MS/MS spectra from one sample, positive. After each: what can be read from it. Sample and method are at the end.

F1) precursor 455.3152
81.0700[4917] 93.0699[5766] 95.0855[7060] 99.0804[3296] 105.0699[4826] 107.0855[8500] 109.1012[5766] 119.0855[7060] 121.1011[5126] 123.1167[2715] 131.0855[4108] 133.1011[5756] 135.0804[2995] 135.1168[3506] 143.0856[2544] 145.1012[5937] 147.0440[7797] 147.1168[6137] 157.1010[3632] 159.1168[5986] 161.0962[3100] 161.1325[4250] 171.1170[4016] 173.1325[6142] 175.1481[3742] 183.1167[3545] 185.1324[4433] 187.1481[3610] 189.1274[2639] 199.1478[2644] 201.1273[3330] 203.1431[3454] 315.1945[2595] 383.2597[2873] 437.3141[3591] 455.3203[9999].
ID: Level 3: related to the [M+H]+ ion of Orbifomitellic acid, CC(C)=CCCC(C)C1CCC2(C)C3=C(CCC12C)C1(C)CCC(O)C(C)(C(=O)O)C1CC3=O, with -CH4 (-16.0313 Da). Likely C29H42O4, observed as [M+H]+. The link is tentative. Eluted at 244 s.
Annotated peaks: 455.3203: C29H43O4+ precursor | 203.1431: C14H19O+ | 201.1273: C14H17O+ | 199.1478: C15H19+ | 189.1274: C13H17O+ | 187.1481: C14H19+ | 185.1324: C14H17+ | 183.1167: C14H15+ | 175.1481: C13H19+ | 171.1170: C13H15+ | 161.0962: C11H13O+ | 143.0856: C11H11+ | 119.0855: C9H11+ | 109.1012: C8H13+ | 107.0855: C8H11+ | 105.0699: C8H9+ | 93.0699: C7H9+

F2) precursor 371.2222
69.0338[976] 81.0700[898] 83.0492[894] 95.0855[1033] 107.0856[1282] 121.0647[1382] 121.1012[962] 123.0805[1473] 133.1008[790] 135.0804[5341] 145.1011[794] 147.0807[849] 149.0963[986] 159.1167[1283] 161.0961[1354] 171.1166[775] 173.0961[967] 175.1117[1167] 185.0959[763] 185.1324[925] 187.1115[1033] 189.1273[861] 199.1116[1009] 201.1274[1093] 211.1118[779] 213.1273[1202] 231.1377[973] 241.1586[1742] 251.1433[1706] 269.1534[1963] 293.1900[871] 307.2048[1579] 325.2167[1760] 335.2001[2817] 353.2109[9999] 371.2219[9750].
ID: Ion formula C23H31O4+; adduct and structure open. (p = 1.00). Eluted at 245 s.
Annotated peaks: 371.2219: C23H31O4+ precursor | 353.2109: C23H29O3+ loss of H2O | 335.2001: C23H27O2+ loss of 2 H2O | 325.2167: C22H29O2+ loss of CH2O2 | 307.2048: C22H27O+ loss of CH2O2 + H2O | 293.1900: C21H25O+ loss of C2H6O3 | 269.1534: C18H21O2+ loss of C5H10O2 | 251.1433: C18H19O+ loss of C5H12O3 | 241.1586: C17H21O+ loss of C6H10O3 | 231.1377: C15H19O2+ loss of C8H12O2 | 213.1273: C15H17O+ loss of C8H14O3 | 211.1118: C15H15O+ loss of C8H16O3 | 201.1274: C14H17O+ loss of C9H14O3 | 199.1116: C14H15O+ loss of C9H16O3 | 189.1273: C13H17O+ loss of C10H14O3 | 187.1115: C13H15O+ loss of C10H16O3 | 185.1324: C14H17+ loss of C9H14O4 | 185.0959: C13H13O+ loss of C10H18O3 | 175.1117: C12H15O+ loss of C11H16O3 | 173.0961: C12H13O+ loss of C11H18O3 | 171.1166: C13H15+ | 161.0961: C11H13O+ | 149.0963: C10H13O+ | 147.0807: C10H11O+ | 121.0647: C8H9O+ | 107.0856: C8H11+ | 95.0855: C7H11+ | 83.0492: C5H7O+ | 81.0700: C6H9+ | 69.0338: C4H5O+

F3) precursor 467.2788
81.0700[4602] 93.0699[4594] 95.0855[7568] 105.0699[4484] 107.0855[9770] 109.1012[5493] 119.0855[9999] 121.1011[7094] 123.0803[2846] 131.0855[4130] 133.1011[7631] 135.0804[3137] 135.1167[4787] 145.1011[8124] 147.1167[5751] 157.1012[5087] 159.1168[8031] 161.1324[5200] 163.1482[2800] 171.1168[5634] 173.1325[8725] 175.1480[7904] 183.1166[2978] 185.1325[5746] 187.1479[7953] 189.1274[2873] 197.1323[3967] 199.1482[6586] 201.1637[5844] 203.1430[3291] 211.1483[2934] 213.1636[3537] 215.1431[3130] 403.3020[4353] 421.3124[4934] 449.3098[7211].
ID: Level 3: related to the [M+H]+ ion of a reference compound, C#CCOC(=O)C1(C)CCC2(C)CCC3(C)C(=C2C1)CC(=O)C1C2(C)CCC(OC(C)=O)C(C)(C)C2CCC13C, with -C6H12 (-84.0939 Da). Formula C29H38O5, [M+H]+. The link is tentative. Eluted at 246 s.
Annotated peaks: 215.1431: C15H19O+ | 213.1636: C16H21+ | 201.1637: C15H21+ | 199.1482: C15H19+ | 197.1323: C15H17+ | 187.1479: C14H19+ | 185.1325: C14H17+ | 175.1480: C13H19+ | 171.1168: C13H15+ | 119.0855: C9H11+ | 109.1012: C8H13+ | 107.0855: C8H11+ | 105.0699: C8H9+ | 95.0855: C7H11+ | 93.0699: C7H9+ | 81.0700: C6H9+

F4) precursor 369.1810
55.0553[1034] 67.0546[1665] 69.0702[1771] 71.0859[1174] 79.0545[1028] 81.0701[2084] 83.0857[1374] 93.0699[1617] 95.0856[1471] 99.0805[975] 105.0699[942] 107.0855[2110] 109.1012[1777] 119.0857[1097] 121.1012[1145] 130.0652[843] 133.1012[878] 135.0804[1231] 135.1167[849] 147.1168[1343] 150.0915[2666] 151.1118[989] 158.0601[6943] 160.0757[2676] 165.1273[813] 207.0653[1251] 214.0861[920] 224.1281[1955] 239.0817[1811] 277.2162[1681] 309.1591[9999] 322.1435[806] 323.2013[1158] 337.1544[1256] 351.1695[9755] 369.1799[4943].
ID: C21H25N2O4+; most likely C21H24N2O4 as [M+H]+. No structure assigned. (p = 0.87). Eluted at 248 s.
Ranked candidates for C21H24N2O4 [M+H]+: CCC1CC2CC3(C(=O)OC)C4=Nc5ccccc5C4(O)CCN(C2=O)C13, p=0.40 | CCC1CC2CC3(C(=O)OC)C1N(CCC31Nc3ccccc3C1=O)C2=O (in silico), p=0.03 | something else, p=0.57
Annotated peaks: 369.1799: C21H25N2O4+ precursor | 351.1695: C21H23N2O3+ loss of H2O | 337.1544: C20H21N2O3+ loss of CH4O | 322.1435: C20H20NO3+ loss of CH5NO | 309.1591: C19H21N2O2+ loss of C2H4O2 | 239.0817: C14H11N2O2+ loss of C7H14O2 | 224.1281: C12H18NO3+ loss of C9H7NO | 214.0861: C13H12NO2+ loss of C8H13NO2 | 207.0653: C11H11O4+ loss of C10H14N2 | 165.1273: C11H17O+ | 160.0757: C10H10NO+ | 158.0601: C10H8NO+ | 151.1118: C10H15O+ | 150.0915: C9H12NO+ | 130.0652: C9H8N+ | 119.0857: C9H11+ | 109.1012: C8H13+ | 107.0855: C8H11+ | 105.0699: C8H9+ | 99.0805: C6H11O+ | 95.0856: C7H11+ | 93.0699: C7H9+ | 83.0857: C6H11+ | 81.0701: C6H9+ | 79.0545: C6H7+ | 71.0859: C5H11+ | 69.0702: C5H9+ | 67.0546: C5H7+

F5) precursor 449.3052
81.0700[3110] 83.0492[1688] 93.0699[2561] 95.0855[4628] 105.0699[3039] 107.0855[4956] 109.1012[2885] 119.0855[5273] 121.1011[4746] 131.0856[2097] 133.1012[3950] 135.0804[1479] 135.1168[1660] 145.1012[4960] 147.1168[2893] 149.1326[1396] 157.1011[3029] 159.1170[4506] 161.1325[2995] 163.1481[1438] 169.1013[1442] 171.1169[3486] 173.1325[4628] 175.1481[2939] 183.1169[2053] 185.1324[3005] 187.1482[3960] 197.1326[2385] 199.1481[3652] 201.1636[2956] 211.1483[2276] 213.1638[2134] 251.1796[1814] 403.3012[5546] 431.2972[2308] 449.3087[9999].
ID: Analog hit: enoxolone | CC1(C(=O)O)CCC2(C)CCC3(C)C(=CC(=O)C4C5(C)CCC(O)C(C)(C)C5CCC43C)C2C1 | [M+H-H2O]+ | delta -4.0313 | -H4. Ion formula C30H41O3+. The link is tentative. Eluted at 248 s.
Annotated peaks: 449.3087: C30H41O3+ precursor | 201.1636: C15H21+ | 199.1481: C15H19+ | 197.1326: C15H17+ | 187.1482: C14H19+ | 185.1324: C14H17+ | 183.1169: C14H15+ | 175.1481: C13H19+ | 171.1169: C13H15+ | 169.1013: C13H13+ | 163.1481: C12H19+ | 149.1326: C11H17+ | 119.0855: C9H11+ | 109.1012: C8H13+ | 107.0855: C8H11+ | 105.0699: C8H9+ | 95.0855: C7H11+ | 93.0699: C7H9+ | 81.0700: C6H9+

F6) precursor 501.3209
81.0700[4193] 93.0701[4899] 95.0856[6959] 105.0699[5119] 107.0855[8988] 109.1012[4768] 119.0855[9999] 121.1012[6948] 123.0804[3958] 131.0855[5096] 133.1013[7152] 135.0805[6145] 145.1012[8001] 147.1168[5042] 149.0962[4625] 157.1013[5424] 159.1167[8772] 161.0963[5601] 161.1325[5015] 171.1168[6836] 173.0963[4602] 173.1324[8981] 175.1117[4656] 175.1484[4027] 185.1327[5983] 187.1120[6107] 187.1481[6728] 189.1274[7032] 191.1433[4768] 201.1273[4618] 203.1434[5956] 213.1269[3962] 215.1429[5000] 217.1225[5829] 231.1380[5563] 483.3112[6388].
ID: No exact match. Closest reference: 11-Anhydro-16-oxoalisol A, CC(CC(O)C(O)C(C)(C)O)C1=C2C=CC3C4(C)CCC(=O)C(C)(C)C4CCC3(C)C2(C)CC1=O ([M+H]+ 487.3418), shifted by +13.9793 (+O -H2). So [M+H]+ of C30H44O6. The scaffold is a hypothesis. Eluted at 248 s.
Annotated peaks: 217.1225: C14H17O2+ | 215.1429: C15H19O+ | 213.1269: C15H17O+ | 203.1434: C14H19O+ | 201.1273: C14H17O+ | 189.1274: C13H17O+ | 187.1481: C14H19+ | 187.1120: C13H15O+ | 185.1327: C14H17+ | 175.1117: C12H15O+ | 173.0963: C12H13O+ | 171.1168: C13H15+ | 161.0963: C11H13O+ | 149.0962: C10H13O+ | 119.0855: C9H11+ | 109.1012: C8H13+ | 107.0855: C8H11+ | 105.0699: C8H9+ | 95.0856: C7H11+ | 93.0701: C7H9+ | 81.0700: C6H9+

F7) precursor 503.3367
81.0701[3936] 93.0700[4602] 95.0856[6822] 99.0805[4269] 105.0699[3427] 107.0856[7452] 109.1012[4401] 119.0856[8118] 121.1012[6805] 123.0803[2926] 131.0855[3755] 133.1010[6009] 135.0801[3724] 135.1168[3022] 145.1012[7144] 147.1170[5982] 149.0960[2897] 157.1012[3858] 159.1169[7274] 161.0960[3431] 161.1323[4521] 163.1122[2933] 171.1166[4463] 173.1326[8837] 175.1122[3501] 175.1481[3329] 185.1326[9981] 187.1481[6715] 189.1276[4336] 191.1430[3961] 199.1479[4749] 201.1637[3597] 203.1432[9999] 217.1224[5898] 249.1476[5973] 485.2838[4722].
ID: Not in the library, but it fragments like 11-Anhydro-16-oxoalisol A (CC(CC(O)C(O)C(C)(C)O)C1=C2C=CC3C4(C)CCC(=O)C(C)(C)C4CCC3(C)C2(C)CC1=O) offset by +15.9949 = +O. Ion C30H47O6+, neutral C30H46O6. The scaffold is a hypothesis. Eluted at 249 s.
Annotated peaks: 217.1224: C14H17O2+ | 203.1432: C14H19O+ | 199.1479: C15H19+ | 189.1276: C13H17O+ | 187.1481: C14H19+ | 185.1326: C14H17+ | 175.1122: C12H15O+ | 171.1166: C13H15+ | 163.1122: C11H15O+ | 161.0960: C11H13O+ | 149.0960: C10H13O+ | 119.0856: C9H11+ | 109.1012: C8H13+ | 107.0856: C8H11+ | 105.0699: C8H9+ | 95.0856: C7H11+ | 93.0700: C7H9+ | 81.0701: C6H9+

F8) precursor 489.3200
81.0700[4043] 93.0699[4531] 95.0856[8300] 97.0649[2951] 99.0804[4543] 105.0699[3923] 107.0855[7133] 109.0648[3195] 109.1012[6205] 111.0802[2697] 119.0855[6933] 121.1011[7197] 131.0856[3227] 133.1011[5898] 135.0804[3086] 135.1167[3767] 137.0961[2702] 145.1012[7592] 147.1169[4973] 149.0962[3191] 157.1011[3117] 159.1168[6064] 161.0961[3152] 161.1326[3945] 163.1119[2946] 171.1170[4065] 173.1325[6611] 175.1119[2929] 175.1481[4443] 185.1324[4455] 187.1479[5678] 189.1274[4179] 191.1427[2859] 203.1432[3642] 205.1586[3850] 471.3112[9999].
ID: Ion formula C29H45O6+; adduct and structure open. Another ion of the same compound would help confirm this. (p = 0.96). Eluted at 250 s.
Annotated peaks: 471.3112: C29H43O5+ loss of H2O | 205.1586: C14H21O+ | 203.1432: C14H19O+ | 191.1427: C13H19O+ | 189.1274: C13H17O+ | 187.1479: C14H19+ | 185.1324: C14H17+ | 175.1481: C13H19+ | 175.1119: C12H15O+ | 171.1170: C13H15+ | 163.1119: C11H15O+ | 161.0961: C11H13O+ | 149.0962: C10H13O+ | 137.0961: C9H13O+ | 119.0855: C9H11+ | 111.0802: C7H11O+ | 109.1012: C8H13+ | 109.0648: C7H9O+ | 107.0855: C8H11+ | 105.0699: C8H9+ | 99.0804: C6H11O+ | 97.0649: C6H9O+ | 95.0856: C7H11+ | 93.0699: C7H9+ | 81.0700: C6H9+

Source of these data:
Source given for the study: environmental samples
Mass spectrometer: Q Exactive
Preparation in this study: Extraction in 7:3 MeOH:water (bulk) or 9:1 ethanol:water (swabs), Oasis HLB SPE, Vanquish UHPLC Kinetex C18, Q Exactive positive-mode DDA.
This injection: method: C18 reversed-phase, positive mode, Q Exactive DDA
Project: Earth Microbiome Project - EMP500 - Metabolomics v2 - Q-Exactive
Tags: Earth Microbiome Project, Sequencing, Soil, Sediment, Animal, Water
